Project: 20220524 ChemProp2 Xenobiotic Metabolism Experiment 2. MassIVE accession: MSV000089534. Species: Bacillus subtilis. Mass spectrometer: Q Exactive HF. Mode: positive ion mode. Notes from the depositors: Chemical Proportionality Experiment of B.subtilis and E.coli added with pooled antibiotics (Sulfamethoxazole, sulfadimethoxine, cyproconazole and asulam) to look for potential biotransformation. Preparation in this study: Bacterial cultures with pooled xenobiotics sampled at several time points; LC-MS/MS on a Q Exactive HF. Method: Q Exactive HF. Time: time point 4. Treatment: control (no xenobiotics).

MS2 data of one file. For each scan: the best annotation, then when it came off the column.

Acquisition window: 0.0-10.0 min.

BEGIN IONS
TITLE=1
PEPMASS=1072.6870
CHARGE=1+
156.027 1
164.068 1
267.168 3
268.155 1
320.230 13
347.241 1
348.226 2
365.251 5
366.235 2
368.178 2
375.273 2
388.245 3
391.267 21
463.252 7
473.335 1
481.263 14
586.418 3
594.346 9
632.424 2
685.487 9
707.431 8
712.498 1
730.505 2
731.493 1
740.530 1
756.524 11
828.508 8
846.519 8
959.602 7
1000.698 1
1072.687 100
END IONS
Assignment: [M+Na]+ of C54H95N7O13: Surfactin D, CC(C)CCCCCCCCCCC1CC(=O)NC(CCC(=O)O)C(=O)NC(CC(C)C)C(=O)NC(CC(C)C)C(=O)NC(C(C)C)C(=O)NC(CC(=O)O)C(=O)NC(CC(C)C)C(=O)NC(CC(C)C)C(=O)O1, or an isomer much like it. Estimated probability 0.92. tR 387 s.
Peaks: 348.226 C17H31N3NaO3+; 365.251 C14H33N6O5+; 366.235 C14H32N5O6+; 368.178 C12H26N5O8+; 959.602 C48H84N6NaO12+; 1072.687 C54H95N7NaO13+ (precursor)
Chance of each structure for C54H95N7O13 [M+Na]+: Surfactin D, CC(C)CCCCCCCCCCC1CC(=O)NC(CCC(=O)O)C(=O)NC(CC(C)C)C(=O)NC(CC(C)C)C(=O)NC(C(C)C)C(=O)NC(CC(=O)O)C(=O)NC(CC(C)C)C(=O)NC(CC(C)C)C(=O)O1 35%; CCC(C)CCCCCCCCC1CC(=O)NC(CCC(=O)OC)C(=O)NC(CC(C)C)C(=O)NC(CC(C)C)C(=O)NC(C(C)C)C(=O)NC(CC(=O)O)C(=O)NC(CC(C)C)C(=O)NC(CC(C)C)C(=O)O1 9%; CCCC1NC(=O)C(CCC(=O)O)NC(=O)CC(CCCCCCCCCCCC(C)C)OC(=O)C(C(C)C)NC(=O)C(CC(C)C)NC(=O)C(CC(=O)O)NC(=O)C(CC(C)C)NC(=O)C(CC(C)C)NC1=O 7%; CCC(C)C1NC(=O)C(CC(C)C)NC(=O)C(CC(=O)O)NC(=O)C(C(C)C)NC(=O)C(CC(C)C)NC(=O)C(CC(C)C)NC(=O)C(CCC(=O)O)NC(=O)CC(CCCCCCCCCCC(C)C)OC1=O (in silico) 4%; CCC(C)CCCCCCCCC1CC(=O)NC(CCC(=O)OC)C(=O)NC(CC(C)C)C(=O)NC(CC(C)C)C(=O)NC(C(C)C)C(=O)NC(CC(=O)O)C(=O)NC(CC(C)C)C(=O)NC(C(C)CC)C(=O)O1 4%; something else 41%

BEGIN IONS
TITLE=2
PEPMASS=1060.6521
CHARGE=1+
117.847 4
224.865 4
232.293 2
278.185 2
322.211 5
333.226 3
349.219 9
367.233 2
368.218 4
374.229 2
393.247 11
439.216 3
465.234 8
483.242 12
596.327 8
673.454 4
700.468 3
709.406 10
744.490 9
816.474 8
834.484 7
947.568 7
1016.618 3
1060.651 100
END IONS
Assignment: Ion C52H91N7NaO14+, likely [M+Na]+ of C52H91N7O14; structure open. Likely class: Peptidomimetics. Estimated probability 0.96. tR 365 s.
Peaks: 278.185 C13H25N3NaO2+; 333.226 C16H30N4NaO2+; 349.219 C13H29N6O5+; 700.468 C41H63N3NaO5+; 709.406 C38H58N2NaO9+; 1016.618 C51H87N5NaO14+ (CH4N2 lost); 1060.651 C52H91N7NaO14+ (precursor)

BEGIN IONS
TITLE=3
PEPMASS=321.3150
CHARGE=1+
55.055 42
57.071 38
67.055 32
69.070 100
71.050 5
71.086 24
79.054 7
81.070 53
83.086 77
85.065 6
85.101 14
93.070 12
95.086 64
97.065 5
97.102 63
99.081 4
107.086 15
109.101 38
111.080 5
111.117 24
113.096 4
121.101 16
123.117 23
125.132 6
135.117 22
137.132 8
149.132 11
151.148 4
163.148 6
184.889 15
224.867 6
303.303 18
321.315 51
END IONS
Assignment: Ion formula C22H41O+; adduct and structure open. Estimated probability 1.00. tR 415 s.
Peaks: 55.055 C4H7+; 57.071 C4H9+; 67.055 C5H7+; 69.070 C5H9+; 71.050 C4H7O+; 71.086 C5H11+; 79.054 C6H7+; 81.070 C6H9+; 83.086 C6H11+; 85.065 C5H9O+; 85.101 C6H13+; 93.070 C7H9+; 95.086 C7H11+; 97.065 C6H9O+; 97.102 C7H13+; 99.081 C6H11O+; 107.086 C8H11+; 109.101 C8H13+; 111.080 C7H11O+; 111.117 C8H15+; 113.096 C7H13O+; 121.101 C9H13+; 123.117 C9H15+; 125.132 C9H17+; 135.117 C10H15+; 137.132 C10H17+; 149.132 C11H17+; 151.148 C11H19+; 163.148 C12H19+; 321.315 C22H41O+ (precursor)

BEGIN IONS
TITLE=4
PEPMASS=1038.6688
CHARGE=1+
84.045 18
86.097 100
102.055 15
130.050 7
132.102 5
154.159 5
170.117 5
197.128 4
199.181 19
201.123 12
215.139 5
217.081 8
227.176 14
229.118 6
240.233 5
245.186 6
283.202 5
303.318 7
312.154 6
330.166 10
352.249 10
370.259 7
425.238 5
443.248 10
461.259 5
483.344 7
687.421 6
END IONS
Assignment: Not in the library, but it fragments like Surfactin C (CC(C)CCCCCCCCCC1CC(=O)NC(CCC(=O)O)C(=O)NC(CC(C)C)C(=O)NC(CC(C)C)C(=O)NC(C(C)C)C(=O)NC(CC(=O)O)C(=O)NC(CC(C)C)C(=O)NC(CC(C)C)C(=O)O1) offset by +1.9793 = +O -CH2. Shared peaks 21, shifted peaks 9. So [M+H]+ of C52H91N7O14. The formula is firmer than the structure. tR 365 s.
Peaks: 84.045 C4H6NO+; 86.097 C5H12N+; 102.055 C4H8NO2+; 130.050 C5H8NO3+; 132.102 C6H14NO2+; 154.159 C10H20N+; 199.181 C11H23N2O+; 201.123 C9H17N2O3+; 215.139 C10H19N2O3+; 217.081 C8H13N2O5+; 227.176 C12H23N2O2+; 229.118 C10H17N2O4+; 240.233 C15H30NO+; 245.186 C12H25N2O3+; 283.202 C15H27N2O3+; 330.166 C14H24N3O6+; 352.249 C20H34NO4+; 370.259 C20H36NO5+

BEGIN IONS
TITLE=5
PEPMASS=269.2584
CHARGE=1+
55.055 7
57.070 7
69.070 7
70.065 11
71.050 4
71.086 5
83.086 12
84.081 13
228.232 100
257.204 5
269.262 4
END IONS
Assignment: Ion formula C16H33N2O+; adduct and structure open. Estimated probability 0.99. tR 374 s.
Peaks: 55.055 C4H7+; 57.070 C4H9+; 69.070 C5H9+; 70.065 C4H8N+; 71.050 C4H7O+; 71.086 C5H11+; 83.086 C6H11+; 84.081 C5H10N+; 228.232 C14H30NO+ (C2H3N lost); 269.262 C16H33N2O+ (precursor)

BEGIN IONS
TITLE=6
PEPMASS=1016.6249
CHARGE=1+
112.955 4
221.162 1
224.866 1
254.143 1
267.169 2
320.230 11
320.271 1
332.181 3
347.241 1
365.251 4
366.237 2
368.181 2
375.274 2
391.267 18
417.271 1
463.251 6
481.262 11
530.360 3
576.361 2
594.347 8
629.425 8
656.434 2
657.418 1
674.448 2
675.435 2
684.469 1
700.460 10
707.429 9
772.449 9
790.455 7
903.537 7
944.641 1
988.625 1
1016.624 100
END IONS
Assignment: Ion formula C50H87N7NaO13+; adduct and structure open. Likely class: Peptidomimetics. Estimated probability 0.99. tR 362 s.
Peaks: 221.162 C11H22N2NaO+; 267.169 C12H24N2NaO3+; 320.271 C19H34N3O+; 365.251 C14H33N6O5+; 417.271 C19H37N4O6+; 1016.624 C50H87N7NaO13+ (precursor)

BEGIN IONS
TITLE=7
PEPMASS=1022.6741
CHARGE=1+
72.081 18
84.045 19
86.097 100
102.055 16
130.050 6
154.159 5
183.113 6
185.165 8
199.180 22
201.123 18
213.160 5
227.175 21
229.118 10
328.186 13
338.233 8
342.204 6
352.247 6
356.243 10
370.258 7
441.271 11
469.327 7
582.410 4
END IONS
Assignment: Ion C52H92N7O13+, likely [M+H]+ of C52H91N7O13; structure open. Likely class: Peptidomimetics. Estimated probability 0.98. tR 380 s.
Peaks: 72.081 C4H10N+; 84.045 C4H6NO+; 86.097 C5H12N+; 102.055 C4H8NO2+; 130.050 C5H8NO3+; 154.159 C10H20N+; 183.113 C9H15N2O2+; 185.165 C10H21N2O+; 199.180 C11H23N2O+; 201.123 C9H17N2O3+; 213.160 C11H21N2O2+; 227.175 C12H23N2O2+; 229.118 C10H17N2O4+; 328.186 C15H26N3O5+; 338.233 C19H32NO4+; 342.204 C17H24N7O+; 356.243 C19H34NO5+; 469.327 C25H45N2O6+
Chance of each structure for C52H91N7O13 [M+H]+: CC(C)CCCCCCCCCC1CC(=O)NC(CCC(=O)O)C(=O)NC(CC(C)C)C(=O)NC(CC(C)C)C(=O)NC(C(C)C)C(=O)NC(CC(=O)O)C(=O)NC(CC(C)C)C(=O)NC(C(C)C)C(=O)O1 44%; CCC(C)CCCCCCCCC1CC(=O)NC(CCC(=O)O)C(=O)NC(CC(C)C)C(=O)NC(CC(C)C)C(=O)NC(C(C)C)C(=O)NC(CC(=O)O)C(=O)NC(CC(C)C)C(=O)NC(C(C)C)C(=O)O1 12%; CCCCCCCCCCCCCC1OC(=O)C(CC(C)C)NC(=O)C(CC(C)C)NC(=O)C(CC(=O)O)NC(=O)C(C(C)C)NC(=O)C(CC(C)C)NC(=O)C(C(C)C)NC(=O)C(CCC(=O)O)NC1=O 4%; something else 40%
